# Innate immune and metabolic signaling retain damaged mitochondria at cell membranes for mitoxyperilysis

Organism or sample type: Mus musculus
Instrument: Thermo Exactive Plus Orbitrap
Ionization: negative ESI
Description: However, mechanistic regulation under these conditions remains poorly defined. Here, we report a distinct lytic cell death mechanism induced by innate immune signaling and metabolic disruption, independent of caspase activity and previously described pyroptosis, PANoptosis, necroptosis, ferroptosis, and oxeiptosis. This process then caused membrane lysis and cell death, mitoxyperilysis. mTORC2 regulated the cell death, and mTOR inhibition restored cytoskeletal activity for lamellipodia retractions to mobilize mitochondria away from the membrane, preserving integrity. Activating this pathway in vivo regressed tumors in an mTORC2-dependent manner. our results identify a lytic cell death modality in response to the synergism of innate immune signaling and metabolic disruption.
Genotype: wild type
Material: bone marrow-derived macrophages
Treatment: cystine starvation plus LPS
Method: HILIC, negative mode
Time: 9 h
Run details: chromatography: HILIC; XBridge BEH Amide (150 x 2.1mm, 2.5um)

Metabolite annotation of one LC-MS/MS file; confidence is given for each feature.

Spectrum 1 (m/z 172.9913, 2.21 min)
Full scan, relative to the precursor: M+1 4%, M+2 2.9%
strong (>30%): 172.9915 [precursor] 93.0345 [C6H5O- (piece *Oc1ccccc1)]
medium (5-30%): 79.9570
What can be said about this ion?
[M-H]- of C6H6O4S: Phenylsulfate, O=S(=O)(O)Oc1ccccc1. Confidence 0.91.
Structure candidates for C6H6O4S [M-H]-, most likely first: Phenylsulfate, O=S(=O)(O)Oc1ccccc1 0.91; not listed 0.09

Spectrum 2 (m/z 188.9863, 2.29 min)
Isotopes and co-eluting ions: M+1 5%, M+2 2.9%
strong (>30%): 109.0295 [C6H5O2- (SO3 lost)] 188.9865 [precursor] 107.0503
medium (5-30%): 81.9529 79.9571
Annotation?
C6H5O5S-; most likely C6H6O5S as [M-H]-. No structure assigned. Confidence 1.00.
Structure candidates for C6H6O5S [M-H]-, most likely first: Pyrocatechol sulfate, O=S(=O)(O)Oc1ccccc1O 0.45; Quinol sulfate, O=S(=O)(O)Oc1ccc(O)cc1 0.05; 2,6-dioxocyclohex-3-ene-1-sulfonic acid, O=C1C=CCC(=O)C1S(=O)(=O)O 0.03; not listed 0.47

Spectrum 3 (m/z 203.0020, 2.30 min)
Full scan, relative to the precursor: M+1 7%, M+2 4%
strong (>30%): 123.0452 [C7H7O2- (SO3 lost)] 203.0021 [precursor] 79.9571
medium (5-30%): 108.0215 [C6H4O2-•] 165.0229
Identity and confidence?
C7H7O5S-; most likely C7H8O5S as [M-H]-. No structure assigned. Confidence 0.98.
Structure candidates for C7H8O5S [M-H]-, most likely first: [3-(hydroxymethyl)phenyl] hydrogen sulfate, O=S(=O)(O)Oc1cccc(CO)c1 (in silico) 0.07; O=S(=O)(O)Oc1ccccc1CO (in silico) 0.06; [4-(hydroxymethyl)phenyl] hydrogen sulfate, O=S(=O)(O)Oc1ccc(CO)cc1 (in silico) 0.03; not listed 0.84

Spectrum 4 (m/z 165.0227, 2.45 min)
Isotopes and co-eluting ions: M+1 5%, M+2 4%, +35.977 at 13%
strong (>30%): 96.9601 [HO4S- (C5H8 lost)] 165.0228 [precursor]
weak (<5%): 95.9522
Identity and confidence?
C5H9O4S-; most likely C5H10O4S as [M-H]-. No structure assigned. Confidence 0.98.
Structure candidates for C5H10O4S [M-H]-, most likely first: [(3-methylbut-2-en-1-yl)oxy]sulfonic acid, CC(C)=CCOS(=O)(=O)O 0.16; pent-2-enyl hydrogen sulfate, CCC=CCOS(=O)(=O)O (in silico) 0.03; not listed 0.81

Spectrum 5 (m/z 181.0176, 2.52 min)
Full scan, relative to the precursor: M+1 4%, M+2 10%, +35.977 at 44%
strong (>30%): 96.9600 [HO4S- (C5H8O lost)] 181.0177 [precursor]
medium (5-30%): 151.0072 [C4H7O4S- (CH2O lost)]
weak (<5%): 80.9650 [HO3S-]
What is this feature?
C5H9O5S-; most likely C5H10O5S as [M-H]-. No structure assigned. Confidence 0.81.
